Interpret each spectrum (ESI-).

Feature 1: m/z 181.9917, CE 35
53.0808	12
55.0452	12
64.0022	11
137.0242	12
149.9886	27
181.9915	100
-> No confident match or formula. RT 6.7 min.

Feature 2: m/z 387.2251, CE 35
73.0405	63	C2H5N2O-
96.9693	21
116.0714	100	C5H10NO2-
152.0713	13	C8H10NO2-
185.1656	16	C10H21N2O-
229.1552	18	C11H21N2O3-
242.1874	14	C12H24N3O2-
253.9230	7
343.1983	78	C15H27N4O5- (C2H4O lost)
387.2258	20	C17H31N4O6- precursor
-> C17H31N4O6-; most likely C17H32N4O6 as [M-H]-. No structure assigned. Likely class: Polypeptides. RT 6.7 min.

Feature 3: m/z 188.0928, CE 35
61.9882	35
88.9104	31
116.0715	40	C5H10NO2- (C3H4O2 lost)
126.0727	32
188.0927	100	C8H14NO4- precursor
-> The ion is C8H14NO4-. Likely class: Carboxylic acids and derivatives. RT 6.8 min.

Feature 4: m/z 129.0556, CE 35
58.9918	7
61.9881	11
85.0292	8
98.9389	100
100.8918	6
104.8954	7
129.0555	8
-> Not annotated. RT 7.1 min.

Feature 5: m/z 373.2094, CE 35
52.0242	10
73.0404	70	C2H5N2O-
129.1028	11	C6H13N2O-
130.0871	99	C6H12NO2-
138.0557	12	C7H8NO2-
143.1188	41	C7H15N2O-
146.9608	34
155.0824	18	C7H11N2O2-
169.0984	10	C8H13N2O2-
174.9561	56
187.1088	12	C8H15N2O3-
212.1040	13	C9H14N3O3-
242.1874	67	C12H24N3O2-
304.9142	27
343.1986	100	C15H27N4O5- (CH2O lost)
373.2086	43	C16H29N4O6- precursor
-> C16H29N4O6-; most likely C16H30N4O6 as [M-H]-. No structure assigned. RT 7.2 min.

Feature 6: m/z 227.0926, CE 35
78.9589	7
130.9832	7
139.1125	100	C9H15O- (C2O4 lost)
158.9786	7
165.0921	8	C10H13O2- (CH2O3 lost)
183.1026	7	C10H15O3- (CO2 lost)
227.0924	5	C11H15O5- precursor
-> C11H15O5-; most likely C11H16O5 as [M-H]-. No structure assigned. RT 8.1 min.

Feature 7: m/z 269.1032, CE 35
93.9903	23
123.0882	22
158.9506	23
175.2022	24
181.1231	100	C11H17O2- (C2O4 lost)
225.1132	51	C12H17O4- (CO2 lost)
266.8288	21
-> The ion is C13H17O6-. RT 8.1 min.

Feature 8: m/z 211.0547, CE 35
54.0405	12
58.9958	100	C2H3S-
68.0504	29	C4H6N-
71.8932	14
113.1269	14
119.0501	15	C8H7O- (CH4N2OS lost)
121.0655	38	C8H9O- (CH2N2OS lost)
140.0536	34	C7H10NS- (C2HNO2 lost)
140.8415	17
149.9731	19
149.9815	27
149.9895	30
149.9982	20
150.0058	14
165.0557	25
184.0432	22	C8H10NO2S- (HCN lost)
-> C9H11N2O2S-; most likely C9H12N2O2S as [M-H]-. No structure assigned. Likely class: Carboxylic acids and derivatives. RT 8.2 min.

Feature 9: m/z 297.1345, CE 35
57.0343	12	C3H5O-
59.0135	80	C2H3O2-
69.0342	21	C4H5O-
71.0135	100	C3H3O2-
73.0292	96	C3H5O2-
74.0787	8
85.0292	59	C4H5O2-
96.9599	29
97.0293	18	C5H5O2-
101.0241	94	C4H5O3-
102.9381	13
113.0240	21	C5H5O3-
115.0395	12	C5H7O3-
161.0457	10	C6H9O5-
163.0609	79	C6H11O5-
172.1253	11	C13H16-•
183.0118	16
198.2298	11
234.9067	9
297.1357	24	C15H21O6- precursor
-> The ion is C15H21O6-. RT 8.2 min.

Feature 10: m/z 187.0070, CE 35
57.0344	7	C3H5O-
62.0442	6
79.9571	21
107.0499	100	C7H7O- (SO3 lost)
125.0970	9
149.9701	8
149.9784	11
149.9876	20
149.9955	10
187.0067	22	C7H7O4S- precursor
-> C7H7O4S-; most likely C7H8O4S as [M-H]-. No structure assigned. Likely class: Organic sulfuric acids and derivatives. RT 8.3 min.
Chance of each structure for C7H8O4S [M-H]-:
- 17% p-Cresol sulfate, Cc1ccc(OS(=O)(=O)O)cc1
- 5% (3-methylphenyl) hydrogen sulfate, Cc1cccc(OS(=O)(=O)O)c1
- 5% o-cresol sulfate, Cc1ccccc1OS(=O)(=O)O
- 73% not listed

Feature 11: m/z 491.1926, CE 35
121.0291	13	C7H5O2-
121.0655	12	C8H9O-
149.0242	6	C8H5O3-
149.0607	6	C9H9O2-
193.0503	100	C10H9O4-
-> Ion formula probably C25H31O10-. RT 8.3 min.

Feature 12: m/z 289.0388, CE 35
121.0292	28	C7H5O2-
121.0656	23	C8H9O-
147.0086	4
149.0606	8	C9H9O2-
193.0503	100	C10H9O4- (CH4O3S lost)
-> Formula only (level 4): ion C11H13O7S-; adduct uncertain. RT 8.3 min.

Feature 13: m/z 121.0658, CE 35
75.0085	60
80.0208	17
88.0348	18
92.0264	100	C6H4O-•
-> The ion is C8H9O-. RT 8.3 min.

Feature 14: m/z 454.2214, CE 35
62.9638	15
112.9850	4
151.0163	56	C4H8O4P-
181.0268	100	C5H10O5P-
-> Ion C19H37NO9P-; neutral C19H38NO9P, RDBE 2; structure open. RT 8.8 min.

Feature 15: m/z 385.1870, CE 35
59.0135	76	C2H3O2-
112.9853	44
135.0659	9	C5H11O4-
149.0968	4	C10H13O-
149.9852	6
177.1278	5	C12H17O-
203.1073	7	C13H15O2-
221.1180	99	C13H17O3-
339.1810	100	C18H27O6- (CH2O2 lost)
-> The ion is C19H29O8-. RT 9.0 min.

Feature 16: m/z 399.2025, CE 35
59.0135	42	C2H3O2-
71.0135	23	C3H3O2-
73.0292	71	C3H5O2-
85.0292	25	C4H5O2-
85.0655	7	C5H9O-
89.0241	5	C3H5O3-
97.0292	7	C5H5O2-
97.0656	13	C6H9O-
101.0241	7	C4H5O3-
101.0604	4	C5H9O2-
104.9286	4
105.9892	4
109.0657	7	C7H9O-
113.0605	30	C6H9O2-
115.0760	5	C6H11O2-
139.0762	13	C8H11O2-
143.0710	47	C7H11O3-
205.1079	54	C9H17O5-
353.1967	100	C19H29O6- (CH2O2 lost)
-> The ion is C20H31O8-. RT 9.3 min.

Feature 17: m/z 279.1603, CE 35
63.9113	13
94.8850	15
96.9600	27
97.0657	44	C6H9O-
100.9331	20
173.9428	20
177.0926	20	C11H13O2-
235.1702	58	C15H23O2- (CO2 lost)
253.2544	16
279.1601	100	C16H23O4- precursor
-> The ion is C16H23O4-. RT 9.4 min.

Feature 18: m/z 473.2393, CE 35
61.9881	12
84.0702	5
89.0239	6	C3H5O3-
99.0085	24	C4H3O3-
135.0660	7	C5H11O4-
152.0842	5
162.1047	5
190.0997	39	C12H14O2-•
209.1554	5
219.1754	8	C15H23O-
235.0823	6	C9H15O7-
247.1701	100	C16H23O2-
291.1601	47	C17H23O4-
427.2332	94	C22H35O8- (CH2O2 lost)
467.3776	4
-> Ion formula probably C23H37O10-. RT 9.4 min.

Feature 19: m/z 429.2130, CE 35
61.9881	18
99.0084	82	C4H3O3-
190.0996	42	C12H14O2-•
191.0553	10	C7H11O6-
247.1702	100	C16H23O2-
291.1598	7	C17H23O4-
-> Ion formula probably C21H33O9-. RT 9.4 min.

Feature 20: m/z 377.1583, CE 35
73.0292	9	C3H5O2-
78.9587	16
98.0373	5
99.0084	92	C4H3O3-
111.9232	5
117.0189	35	C4H5O4-
151.0763	6	C9H11O2-
152.0839	72	C9H12O2-•
153.0917	5	C9H13O2-
205.0869	5	C12H13O3-
209.1544	100	C13H21O2-
215.1438	10	C15H19O-
227.7694	5
235.1337	8	C14H19O3-
252.1003	8
263.1648	10	C16H23O3-
285.1472	15	C16H22NaO3- (C2H4O4 lost)
287.1629	20	C16H24NaO3- (C2H2O4 lost)
297.2219	8
309.1705	46	C17H25O5- (CHNaO2 lost)
313.1416	31	C17H22NaO4- (CH2O2 + H2O lost)
324.3286	6
331.1526	99	C17H24NaO5- (CH2O2 lost)
-> The ion is C18H26NaO7-. This ion alone may not settle the call. RT 9.6 min.

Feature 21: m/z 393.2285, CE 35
87.0448	4	C4H7O2-
231.1752	9	C16H23O-
257.1545	99	C17H21O2-
325.1840	5
393.2280	100	C22H33O6- precursor
-> C22H33O6-; most likely C22H34O6 as [M-H]-. No structure assigned. Likely class: Cinnamic acids and derivatives. RT 9.7 min.
Chance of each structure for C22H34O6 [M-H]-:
- 22% CC(C)(C)c1cc(C=CC(=O)OCC(CO)(CO)CO)cc(C(C)(C)C)c1O (in silico)
- 78% not listed

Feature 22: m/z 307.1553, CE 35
149.0240	42	C8H5O3-
206.0945	100	C12H14O3-•
263.1651	44	C16H23O3- (CO2 lost)
-> C17H23O5-; most likely C17H24O5 as [M-H]-. No structure assigned. RT 9.7 min.
Chance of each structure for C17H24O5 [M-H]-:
- 44% 3-(3,5-dibutoxy-4-hydroxyphenyl)prop-2-enoic acid, CCCCOc1cc(C=CC(=O)O)cc(OCCCC)c1O
- 56% not listed

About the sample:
Organism: Homo sapiens
MS platform: Thermo Fusion Tribrid Orbitrap
Preparation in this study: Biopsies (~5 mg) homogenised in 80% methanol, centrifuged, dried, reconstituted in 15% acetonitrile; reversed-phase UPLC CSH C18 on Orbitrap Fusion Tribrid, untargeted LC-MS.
Material: colon biopsy
Clinical group: ulcerative colitis
Treatment: before FMT-AID
Sample: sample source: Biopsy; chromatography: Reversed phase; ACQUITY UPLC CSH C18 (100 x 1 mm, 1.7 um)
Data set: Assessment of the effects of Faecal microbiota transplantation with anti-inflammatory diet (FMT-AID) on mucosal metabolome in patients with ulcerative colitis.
